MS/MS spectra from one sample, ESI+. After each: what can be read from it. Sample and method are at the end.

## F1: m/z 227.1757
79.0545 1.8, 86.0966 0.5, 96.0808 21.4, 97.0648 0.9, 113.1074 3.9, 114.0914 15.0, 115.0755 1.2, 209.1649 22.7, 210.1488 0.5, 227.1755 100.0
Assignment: Composition C12H23N2O2+; not identified further. Estimated probability 0.99. tR 2.5 min.
Fragment ions: 227.1755 C12H23N2O2+ precursor; 209.1649 C12H21N2O+ loss of H2O; 115.0755 C6H11O2+; 114.0914 C6H12NO+; 113.1074 C6H13N2+; 97.0648 C6H9O+; 96.0808 C6H10N+; 79.0545 C6H7+

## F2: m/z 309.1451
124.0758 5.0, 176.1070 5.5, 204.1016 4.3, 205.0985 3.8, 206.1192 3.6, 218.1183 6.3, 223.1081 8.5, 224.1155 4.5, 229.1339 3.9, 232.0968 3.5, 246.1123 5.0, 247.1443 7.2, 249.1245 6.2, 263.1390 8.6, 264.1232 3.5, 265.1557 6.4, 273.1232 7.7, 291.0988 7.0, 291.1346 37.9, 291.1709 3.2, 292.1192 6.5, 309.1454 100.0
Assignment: Composition C15H21N2O5+; not identified further. Estimated probability 0.99. tR 2.7 min.
Fragment ions: 309.1454 C15H21N2O5+ precursor; 291.1346 C15H19N2O4+ loss of H2O; 273.1232 C15H17N2O3+ loss of 2 H2O; 265.1557 C14H21N2O3+ loss of CO2; 264.1232 C14H18NO4+ loss of CH3NO; 263.1390 C14H19N2O3+ loss of CH2O2; 247.1443 C14H19N2O2+ loss of CH2O3; 246.1123 C14H16NO3+ loss of CH5NO2; 232.0968 C13H14NO3+ loss of C2H7NO2; 229.1339 C14H17N2O+ loss of CH4O4; 224.1155 C11H16N2O3+•; 223.1081 C11H15N2O3+ loss of C4H6O2; 218.1183 C13H16NO2+ loss of C2H5NO3; 204.1016 C12H14NO2+; 176.1070 C11H14NO+; 124.0758 C7H10NO+

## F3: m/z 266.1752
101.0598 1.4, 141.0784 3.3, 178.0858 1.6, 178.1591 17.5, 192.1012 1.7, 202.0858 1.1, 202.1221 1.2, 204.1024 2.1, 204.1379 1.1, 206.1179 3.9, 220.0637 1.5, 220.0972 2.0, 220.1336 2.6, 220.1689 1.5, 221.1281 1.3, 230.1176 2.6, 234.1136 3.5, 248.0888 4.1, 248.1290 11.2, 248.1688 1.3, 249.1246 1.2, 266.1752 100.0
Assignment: Composition C15H24NO3+; not identified further. Estimated probability 0.98. tR 3.0 min.
Fragment ions: 266.1752 C15H24NO3+ precursor; 220.1689 C14H22NO+ loss of CH2O2; 220.1336 C13H18NO2+ loss of C2H6O; 206.1179 C12H16NO2+ loss of C3H8O; 204.1379 C13H18NO+ loss of C2H6O2; 204.1024 C12H14NO2+ loss of C3H10O; 202.1221 C13H16NO+ loss of C2H8O2; 192.1012 C11H14NO2+ loss of C4H10O; 178.1591 C12H20N+ loss of C3H4O3; 178.0858 C10H12NO2+ loss of C5H12O; 101.0598 C5H9O2+

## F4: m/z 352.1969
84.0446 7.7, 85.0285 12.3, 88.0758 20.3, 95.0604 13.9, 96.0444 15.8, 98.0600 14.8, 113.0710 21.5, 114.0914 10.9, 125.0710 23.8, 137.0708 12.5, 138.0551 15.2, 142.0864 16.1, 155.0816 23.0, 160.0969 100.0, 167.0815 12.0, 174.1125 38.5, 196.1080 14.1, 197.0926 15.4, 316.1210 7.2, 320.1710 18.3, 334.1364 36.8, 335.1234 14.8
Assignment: Likely formula C15H29NO8 ([M+H]+, ion C15H30NO8+). Class: Organooxygen compounds. Estimated probability 0.95. tR 2.5 min.
Fragment ions: 320.1710 C14H26NO7+ loss of CH4O; 174.1125 C8H16NO3+; 160.0969 C7H14NO3+; 142.0864 C7H12NO2+; 138.0551 C7H8NO2+; 114.0914 C6H12NO+; 98.0600 C5H8NO+; 96.0444 C5H6NO+; 88.0758 C4H10NO+; 85.0285 C4H5O2+; 84.0446 C4H6NO+

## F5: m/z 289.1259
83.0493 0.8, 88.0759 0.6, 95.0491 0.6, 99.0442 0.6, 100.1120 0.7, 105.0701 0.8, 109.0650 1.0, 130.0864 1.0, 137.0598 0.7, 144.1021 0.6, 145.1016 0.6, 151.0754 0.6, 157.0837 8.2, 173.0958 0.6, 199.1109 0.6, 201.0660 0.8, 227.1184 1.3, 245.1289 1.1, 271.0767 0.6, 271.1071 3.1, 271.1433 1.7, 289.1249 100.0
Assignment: Likely formula C11H22O7 ([M+Na]+, ion C11H22NaO7+). This ion alone may not settle the call. Estimated probability 0.93. tR 2.8 min.
Fragment ions: 289.1249 C11H22NaO7+ precursor; 157.0837 C6H14NaO3+; 151.0754 C9H11O2+; 145.1016 C11H13+; 137.0598 C8H9O2+; 109.0650 C7H9O+; 105.0701 C8H9+; 99.0442 C5H7O2+; 95.0491 C6H7O+; 83.0493 C5H7O+

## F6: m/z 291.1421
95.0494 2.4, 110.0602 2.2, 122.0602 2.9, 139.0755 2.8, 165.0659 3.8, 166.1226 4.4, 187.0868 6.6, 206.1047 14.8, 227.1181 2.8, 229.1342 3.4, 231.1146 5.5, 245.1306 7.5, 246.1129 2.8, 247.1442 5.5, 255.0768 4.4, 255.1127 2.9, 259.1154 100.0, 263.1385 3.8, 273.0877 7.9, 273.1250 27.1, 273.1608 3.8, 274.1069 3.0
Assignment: Not annotated. tR 2.7 min.

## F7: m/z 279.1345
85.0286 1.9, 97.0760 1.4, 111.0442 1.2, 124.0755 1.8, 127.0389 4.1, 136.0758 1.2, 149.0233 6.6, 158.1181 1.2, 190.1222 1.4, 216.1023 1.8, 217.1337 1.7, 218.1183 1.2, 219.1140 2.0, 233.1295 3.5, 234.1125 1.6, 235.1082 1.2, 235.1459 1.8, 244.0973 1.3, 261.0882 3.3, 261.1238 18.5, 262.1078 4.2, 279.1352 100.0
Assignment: Composition C14H19N2O4+; not identified further. Estimated probability 0.94. tR 2.5 min.
Fragment ions: 279.1352 C14H19N2O4+ precursor; 262.1078 C14H16NO4+ loss of NH3; 261.1238 C14H17N2O3+ loss of H2O; 244.0973 C14H14NO3+ loss of H2O + NH3; 235.1082 C12H15N2O3+ loss of C2H4O; 234.1125 C13H16NO3+ loss of CH3NO; 233.1295 C13H17N2O2+ loss of CH2O2; 218.1183 C13H16NO2+ loss of CH3NO2; 217.1337 C13H17N2O+ loss of CH2O3; 216.1023 C13H14NO2+ loss of CH5NO2; 190.1222 C12H16NO+ loss of C2H3NO3; 158.1181 C8H16NO2+; 149.0233 C8H5O3+; 136.0758 C8H10NO+; 127.0389 C6H7O3+; 124.0755 C7H10NO+; 111.0442 C6H7O2+; 97.0760 C5H9N2+; 85.0286 C4H5O2+

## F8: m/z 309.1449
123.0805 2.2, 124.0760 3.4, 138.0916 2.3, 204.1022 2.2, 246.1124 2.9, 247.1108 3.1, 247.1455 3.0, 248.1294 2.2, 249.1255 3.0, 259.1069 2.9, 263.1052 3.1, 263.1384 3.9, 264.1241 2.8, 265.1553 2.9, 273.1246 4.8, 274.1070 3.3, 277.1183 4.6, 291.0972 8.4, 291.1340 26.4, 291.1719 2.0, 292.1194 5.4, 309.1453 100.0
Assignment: Composition C15H21N2O5+; not identified further. Estimated probability 0.99. tR 2.6 min.
Fragment ions: 309.1453 C15H21N2O5+ precursor; 291.1340 C15H19N2O4+ loss of H2O; 277.1183 C14H17N2O4+ loss of CH4O; 274.1070 C15H16NO4+ loss of H2O + NH3; 265.1553 C14H21N2O3+ loss of CO2; 263.1384 C14H19N2O3+ loss of CH2O2; 259.1069 C14H15N2O3+ loss of CH6O2; 246.1124 C14H16NO3+ loss of CH5NO2; 204.1022 C12H14NO2+; 138.0916 C8H12NO+; 124.0760 C7H10NO+; 123.0805 C8H11O+

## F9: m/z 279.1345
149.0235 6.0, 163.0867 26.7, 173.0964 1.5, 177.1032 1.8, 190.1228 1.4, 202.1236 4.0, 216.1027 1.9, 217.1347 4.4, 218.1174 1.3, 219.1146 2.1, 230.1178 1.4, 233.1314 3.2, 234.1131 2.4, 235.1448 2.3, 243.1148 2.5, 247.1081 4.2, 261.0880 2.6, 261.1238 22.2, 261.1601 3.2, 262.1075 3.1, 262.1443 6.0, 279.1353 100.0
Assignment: Composition C14H19N2O4+; not identified further. Estimated probability 0.95. tR 2.8 min.
Fragment ions: 279.1353 C14H19N2O4+ precursor; 262.1075 C14H16NO4+ loss of NH3; 261.1238 C14H17N2O3+ loss of H2O; 247.1081 C13H15N2O3+ loss of CH4O; 235.1448 C13H19N2O2+ loss of CO2; 234.1131 C13H16NO3+ loss of CH3NO; 218.1174 C13H16NO2+ loss of CH3NO2; 216.1027 C13H14NO2+ loss of CH5NO2; 202.1236 C13H16NO+ loss of CH3NO3; 190.1228 C12H16NO+ loss of C2H3NO3; 177.1032 C10H13N2O+; 173.0964 C12H13O+; 163.0867 C9H11N2O+; 149.0235 C8H5O3+

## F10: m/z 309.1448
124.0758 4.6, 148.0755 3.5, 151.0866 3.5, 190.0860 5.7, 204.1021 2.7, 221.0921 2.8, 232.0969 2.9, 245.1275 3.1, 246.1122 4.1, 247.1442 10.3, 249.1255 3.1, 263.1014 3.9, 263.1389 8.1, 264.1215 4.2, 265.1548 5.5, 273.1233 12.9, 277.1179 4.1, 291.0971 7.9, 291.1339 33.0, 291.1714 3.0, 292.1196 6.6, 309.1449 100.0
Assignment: Composition C15H21N2O5+; not identified further. Estimated probability 0.99. tR 2.9 min.
Fragment ions: 309.1449 C15H21N2O5+ precursor; 291.1339 C15H19N2O4+ loss of H2O; 277.1179 C14H17N2O4+ loss of CH4O; 273.1233 C15H17N2O3+ loss of 2 H2O; 265.1548 C14H21N2O3+ loss of CO2; 263.1389 C14H19N2O3+ loss of CH2O2; 247.1442 C14H19N2O2+ loss of CH2O3; 246.1122 C14H16NO3+ loss of CH5NO2; 232.0969 C13H14NO3+ loss of C2H7NO2; 221.0921 C11H13N2O3+ loss of C4H8O2; 204.1021 C12H14NO2+; 190.0860 C11H12NO2+; 151.0866 C8H11N2O+; 148.0755 C9H10NO+; 124.0758 C7H10NO+

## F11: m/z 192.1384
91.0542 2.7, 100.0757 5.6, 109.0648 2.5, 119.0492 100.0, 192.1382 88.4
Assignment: Composition C12H18NO+; not identified further. Class: Benzene and substituted derivatives. Estimated probability 1.00. tR 2.8 min.
Fragment ions: 192.1382 C12H18NO+ precursor; 119.0492 C8H7O+ loss of C4H11N; 100.0757 C5H10NO+ loss of C7H8

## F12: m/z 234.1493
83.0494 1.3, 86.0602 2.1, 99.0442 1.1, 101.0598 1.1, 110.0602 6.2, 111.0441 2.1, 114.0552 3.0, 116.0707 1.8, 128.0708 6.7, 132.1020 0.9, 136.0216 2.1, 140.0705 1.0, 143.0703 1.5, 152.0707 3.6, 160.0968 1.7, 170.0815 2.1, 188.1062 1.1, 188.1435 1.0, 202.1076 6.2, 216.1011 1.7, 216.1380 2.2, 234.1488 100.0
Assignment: Composition C14H20NO2+; not identified further. Estimated probability 0.99. tR 2.7 min.
Fragment ions: 234.1488 C14H20NO2+ precursor; 216.1380 C14H18NO+ loss of H2O; 188.1435 C13H18N+ loss of CH2O2; 188.1062 C12H14NO+ loss of C2H6O; 152.0707 C8H10NO2+ loss of C6H10; 140.0705 C7H10NO2+ loss of C7H10; 132.1020 C6H14NO2+; 128.0708 C6H10NO2+; 116.0707 C5H10NO2+; 114.0552 C5H8NO2+; 111.0441 C6H7O2+; 110.0602 C6H8NO+; 101.0598 C5H9O2+; 99.0442 C5H7O2+; 86.0602 C4H8NO+; 83.0494 C5H7O+

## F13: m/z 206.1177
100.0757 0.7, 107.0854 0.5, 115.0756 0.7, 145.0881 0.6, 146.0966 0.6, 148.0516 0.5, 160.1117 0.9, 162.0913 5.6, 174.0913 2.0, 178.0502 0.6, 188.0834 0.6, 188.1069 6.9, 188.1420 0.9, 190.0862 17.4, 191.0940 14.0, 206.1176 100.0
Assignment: Composition C12H16NO2+; not identified further. Estimated probability 1.00. tR 3.0 min.
Fragment ions: 206.1176 C12H16NO2+ precursor; 191.0940 C11H13NO2+•; 190.0862 C11H12NO2+ loss of CH4; 188.1069 C12H14NO+ loss of H2O; 174.0913 C11H12NO+ loss of CH4O; 162.0913 C10H12NO+ loss of C2H4O; 160.1117 C11H14N+ loss of CH2O2

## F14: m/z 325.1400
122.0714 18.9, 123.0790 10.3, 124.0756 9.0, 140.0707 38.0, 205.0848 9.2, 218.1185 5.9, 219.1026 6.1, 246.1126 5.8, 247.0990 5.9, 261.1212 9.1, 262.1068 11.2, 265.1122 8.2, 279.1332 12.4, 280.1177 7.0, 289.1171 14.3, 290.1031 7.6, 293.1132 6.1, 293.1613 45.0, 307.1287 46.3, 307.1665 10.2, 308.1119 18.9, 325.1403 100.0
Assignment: Composition C15H21N2O6+; not identified further. Estimated probability 0.99. tR 2.7 min.
Fragment ions: 325.1403 C15H21N2O6+ precursor; 307.1287 C15H19N2O5+ loss of H2O; 293.1132 C14H17N2O5+ loss of CH4O; 290.1031 C15H16NO5+ loss of H2O + NH3; 280.1177 C14H18NO5+ loss of CH3NO; 279.1332 C14H19N2O4+ loss of CH2O2; 262.1068 C14H16NO4+ loss of CH5NO2; 246.1126 C14H16NO3+ loss of CH5NO3; 219.1026 C13H15O3+; 218.1185 C13H16NO2+; 140.0707 C7H10NO2+; 124.0756 C7H10NO+

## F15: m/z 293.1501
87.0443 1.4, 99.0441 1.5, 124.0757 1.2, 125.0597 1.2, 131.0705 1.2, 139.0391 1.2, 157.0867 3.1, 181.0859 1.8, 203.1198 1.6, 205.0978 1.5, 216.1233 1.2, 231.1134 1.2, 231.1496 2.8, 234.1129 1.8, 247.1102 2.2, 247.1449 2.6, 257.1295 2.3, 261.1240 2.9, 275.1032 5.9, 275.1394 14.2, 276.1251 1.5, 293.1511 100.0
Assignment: Composition C15H21N2O4+; not identified further. Estimated probability 0.93. tR 2.7 min.
Candidates for C15H20N2O4 [M+H]+, with the chance of each: Bripiodionen, CC(C)C1OC(=C2C(=O)C(CC(N)=O)N=C2O)C=CC1C (0.06); CC12C(=O)N3CCCN4C(=O)C1(C)C1(C)C4(O)OC3C21C (0.04); not listed (0.90)
Fragment ions: 293.1511 C15H21N2O4+ precursor; 275.1394 C15H19N2O3+ loss of H2O; 261.1240 C14H17N2O3+ loss of CH4O; 257.1295 C15H17N2O2+ loss of 2 H2O; 247.1449 C14H19N2O2+ loss of CH2O2; 234.1129 C13H16NO3+ loss of C2H5NO; 231.1496 C14H19N2O+ loss of CH2O3; 231.1134 C13H15N2O2+ loss of C2H6O2; 216.1233 C10H18NO4+ loss of C5H3N; 205.0978 C11H13N2O2+ loss of C4H8O2; 181.0859 C10H13O3+; 157.0867 C8H13O3+; 139.0391 C7H7O3+; 131.0705 C6H11O3+; 125.0597 C7H9O2+; 124.0757 C7H10NO+; 99.0441 C5H7O2+; 87.0443 C4H7O2+

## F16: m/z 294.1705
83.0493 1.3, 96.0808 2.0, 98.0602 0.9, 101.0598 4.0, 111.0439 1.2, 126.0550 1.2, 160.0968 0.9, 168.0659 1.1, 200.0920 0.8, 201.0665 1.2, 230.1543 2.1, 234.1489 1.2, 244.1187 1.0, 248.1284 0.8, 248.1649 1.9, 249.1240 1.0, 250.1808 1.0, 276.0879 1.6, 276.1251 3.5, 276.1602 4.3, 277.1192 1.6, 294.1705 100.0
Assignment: Composition C16H24NO4+; not identified further. Estimated probability 0.99. tR 2.6 min.
Fragment ions: 294.1705 C16H24NO4+ precursor; 276.1602 C16H22NO3+ loss of H2O; 250.1808 C15H24NO2+ loss of CO2; 248.1649 C15H22NO2+ loss of CH2O2; 248.1284 C14H18NO3+ loss of C2H6O; 234.1489 C14H20NO2+ loss of C2H4O2; 230.1543 C15H20NO+ loss of CH2O2 + H2O; 200.0920 C9H14NO4+ loss of C7H10; 168.0659 C8H10NO3+; 160.0968 C7H14NO3+; 126.0550 C6H8NO2+; 111.0439 C6H7O2+; 101.0598 C5H9O2+; 98.0602 C5H8NO+; 96.0808 C6H10N+; 83.0493 C5H7O+

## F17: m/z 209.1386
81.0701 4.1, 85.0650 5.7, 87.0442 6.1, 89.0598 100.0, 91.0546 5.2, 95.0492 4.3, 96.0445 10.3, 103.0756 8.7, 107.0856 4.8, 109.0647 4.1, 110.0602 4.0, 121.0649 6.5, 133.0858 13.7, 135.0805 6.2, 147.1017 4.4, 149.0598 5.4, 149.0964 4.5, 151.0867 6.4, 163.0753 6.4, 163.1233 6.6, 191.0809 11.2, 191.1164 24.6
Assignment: Likely formula C9H20O5 ([M+H]+, ion C9H21O5+). Estimated probability 0.94. tR 2.7 min.
Fragment ions: 147.1017 C7H15O3+ loss of C2H6O2; 133.0858 C6H13O3+ loss of C3H8O2; 121.0649 C8H9O+ loss of CH12O4; 109.0647 C7H9O+; 107.0856 C8H11+; 103.0756 C5H11O2+; 95.0492 C6H7O+; 91.0546 C7H7+; 89.0598 C4H9O2+; 87.0442 C4H7O2+; 85.0650 C5H9O+; 81.0701 C6H9+

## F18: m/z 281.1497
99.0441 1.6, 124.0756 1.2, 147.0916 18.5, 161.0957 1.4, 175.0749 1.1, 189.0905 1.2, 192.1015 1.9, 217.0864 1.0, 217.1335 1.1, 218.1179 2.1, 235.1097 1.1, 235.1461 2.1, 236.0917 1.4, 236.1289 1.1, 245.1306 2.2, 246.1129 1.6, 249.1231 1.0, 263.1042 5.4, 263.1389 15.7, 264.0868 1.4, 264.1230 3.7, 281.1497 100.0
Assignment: Composition C14H21N2O4+; not identified further. Estimated probability 0.94. tR 2.9 min.
Fragment ions: 281.1497 C14H21N2O4+ precursor; 264.1230 C14H18NO4+ loss of NH3; 263.1389 C14H19N2O3+ loss of H2O; 249.1231 C13H17N2O3+ loss of CH4O; 246.1129 C14H16NO3+ loss of H2O + NH3; 236.1289 C13H18NO3+ loss of CH3NO; 236.0917 C12H14NO4+ loss of C2H7N; 218.1179 C13H16NO2+ loss of CH5NO2; 217.1335 C13H17N2O+ loss of CH2O2 + H2O; 217.0864 C13H13O3+ loss of CH8N2O; 192.1015 C11H14NO2+ loss of C3H7NO2; 189.0905 C12H13O2+ loss of C2H8N2O2; 175.0749 C11H11O2+; 161.0957 C11H13O+; 147.0916 C9H11N2+; 124.0756 C7H10NO+; 99.0441 C5H7O2+

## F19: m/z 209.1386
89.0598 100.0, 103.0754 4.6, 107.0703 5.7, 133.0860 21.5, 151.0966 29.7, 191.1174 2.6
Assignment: Composition C9H21O5+; not identified further. Class: Organooxygen compounds. Estimated probability 1.00. tR 2.5 min.
Fragment ions: 151.0966 C6H15O4+ loss of C3H6O; 133.0860 C6H13O3+ loss of C3H8O2; 107.0703 C4H11O3+; 103.0754 C5H11O2+; 89.0598 C4H9O2+

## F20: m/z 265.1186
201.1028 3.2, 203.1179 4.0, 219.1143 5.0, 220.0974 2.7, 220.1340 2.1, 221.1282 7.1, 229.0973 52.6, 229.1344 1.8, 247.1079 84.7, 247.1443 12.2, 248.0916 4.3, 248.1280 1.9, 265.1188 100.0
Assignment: Likely formula C13H16N2O4 ([M+H]+, ion C13H17N2O4+). Estimated probability 0.72. tR 2.8 min.
Fragment ions: 265.1188 C13H17N2O4+ precursor; 248.0916 C13H14NO4+ loss of NH3; 247.1079 C13H15N2O3+ loss of H2O; 229.0973 C13H13N2O2+ loss of 2 H2O; 221.1282 C12H17N2O2+ loss of CO2; 203.1179 C12H15N2O+ loss of CH2O3

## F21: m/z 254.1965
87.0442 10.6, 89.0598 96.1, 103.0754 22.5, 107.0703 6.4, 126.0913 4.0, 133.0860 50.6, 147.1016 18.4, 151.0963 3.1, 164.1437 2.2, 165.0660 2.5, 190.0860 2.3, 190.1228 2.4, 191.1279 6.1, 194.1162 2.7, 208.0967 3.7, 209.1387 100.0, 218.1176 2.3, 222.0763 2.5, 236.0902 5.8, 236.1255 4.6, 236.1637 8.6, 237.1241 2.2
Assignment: Likely formula C11H24O5 ([M+NH4]+, ion C11H28NO5+). Estimated probability 0.93. tR 2.6 min.
Fragment ions: 209.1387 C9H21O5+ loss of C2H7N; 191.1279 C9H19O4+ loss of C2H9NO; 133.0860 C6H13O3+; 107.0703 C4H11O3+; 103.0754 C5H11O2+; 89.0598 C4H9O2+; 87.0442 C4H7O2+

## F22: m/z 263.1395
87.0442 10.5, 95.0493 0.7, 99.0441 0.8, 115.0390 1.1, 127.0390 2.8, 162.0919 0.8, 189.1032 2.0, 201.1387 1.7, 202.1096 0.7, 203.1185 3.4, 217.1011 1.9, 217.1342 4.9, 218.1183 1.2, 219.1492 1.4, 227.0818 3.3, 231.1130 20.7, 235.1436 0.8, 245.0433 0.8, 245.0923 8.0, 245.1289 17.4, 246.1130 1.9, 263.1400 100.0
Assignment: Best ion formula, uncertain: C14H19N2O3+. Estimated probability 0.75. tR 2.7 min.
Fragment ions: 263.1400 C14H19N2O3+ precursor; 246.1130 C14H16NO3+ loss of NH3; 245.1289 C14H17N2O2+ loss of H2O; 231.1130 C13H15N2O2+ loss of CH4O; 219.1492 C13H19N2O+ loss of CO2; 218.1183 C13H16NO2+ loss of CH3NO; 217.1342 C13H17N2O+ loss of CH2O2; 203.1185 C12H15N2O+ loss of C2H4O2; 201.1387 C13H17N2+ loss of CH2O3; 189.1032 C11H13N2O+ loss of C3H6O2; 127.0390 C6H7O3+; 115.0390 C5H7O3+; 87.0442 C4H7O2+

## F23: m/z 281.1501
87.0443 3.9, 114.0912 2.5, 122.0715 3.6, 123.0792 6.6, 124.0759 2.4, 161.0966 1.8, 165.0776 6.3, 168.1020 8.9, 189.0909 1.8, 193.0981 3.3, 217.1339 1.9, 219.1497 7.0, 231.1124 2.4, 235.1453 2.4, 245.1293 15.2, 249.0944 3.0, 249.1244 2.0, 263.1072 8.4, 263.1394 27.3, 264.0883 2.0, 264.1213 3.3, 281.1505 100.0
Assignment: Composition C14H21N2O4+; not identified further. Estimated probability 1.00. tR 2.7 min.
Fragment ions: 281.1505 C14H21N2O4+ precursor; 263.1394 C14H19N2O3+ loss of H2O; 249.1244 C13H17N2O3+ loss of CH4O; 245.1293 C14H17N2O2+ loss of 2 H2O; 231.1124 C13H15N2O2+ loss of CH6O2; 219.1497 C13H19N2O+ loss of CH2O3; 217.1339 C13H17N2O+ loss of CH2O2 + H2O; 193.0981 C10H13N2O2+ loss of C4H8O2; 189.0909 C12H13O2+ loss of C2H8N2O2; 168.1020 C9H14NO2+; 165.0776 C9H11NO2+•; 161.0966 C11H13O+; 124.0759 C7H10NO+; 114.0912 C6H12NO+; 87.0443 C4H7O2+

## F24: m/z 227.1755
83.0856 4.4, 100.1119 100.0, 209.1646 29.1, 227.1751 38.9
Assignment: Composition C12H23N2O2+; not identified further. Estimated probability 1.00. tR 2.9 min.
Fragment ions: 227.1751 C12H23N2O2+ precursor; 209.1646 C12H21N2O+ loss of H2O; 100.1119 C6H14N+; 83.0856 C6H11+

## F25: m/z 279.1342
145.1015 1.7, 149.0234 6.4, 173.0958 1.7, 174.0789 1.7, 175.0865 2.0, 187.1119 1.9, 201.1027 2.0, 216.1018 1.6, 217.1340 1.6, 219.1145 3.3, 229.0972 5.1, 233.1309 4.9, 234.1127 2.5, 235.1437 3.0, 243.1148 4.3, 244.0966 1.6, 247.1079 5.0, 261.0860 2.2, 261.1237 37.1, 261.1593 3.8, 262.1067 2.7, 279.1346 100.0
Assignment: Composition C14H19N2O4+; not identified further. Estimated probability 0.91. tR 3.1 min.
Fragment ions: 279.1346 C14H19N2O4+ precursor; 262.1067 C14H16NO4+ loss of NH3; 261.1237 C14H17N2O3+ loss of H2O; 247.1079 C13H15N2O3+ loss of CH4O; 244.0966 C14H14NO3+ loss of H2O + NH3; 235.1437 C13H19N2O2+ loss of CO2; 234.1127 C13H16NO3+ loss of CH3NO; 229.0972 C13H13N2O2+ loss of CH6O2; 217.1340 C13H17N2O+ loss of CH2O3; 216.1018 C13H14NO2+ loss of CH5NO2; 201.1027 C12H13N2O+ loss of C2H6O3; 187.1119 C13H15O+ loss of CH4N2O3; 175.0865 C10H11N2O+; 173.0958 C12H13O+; 149.0234 C8H5O3+; 145.1015 C11H13+

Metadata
Source given for the study: environmental samples
Mass spectrometer: Q Exactive
Preparation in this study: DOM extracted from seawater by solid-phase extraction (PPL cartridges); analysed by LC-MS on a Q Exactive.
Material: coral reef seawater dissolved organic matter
Setting: coral reef
Method: Q Exactive LC-MS
Extract: solid-phase extraction (PPL)
Data set: DOM - Curacao Coral Reef
MassIVE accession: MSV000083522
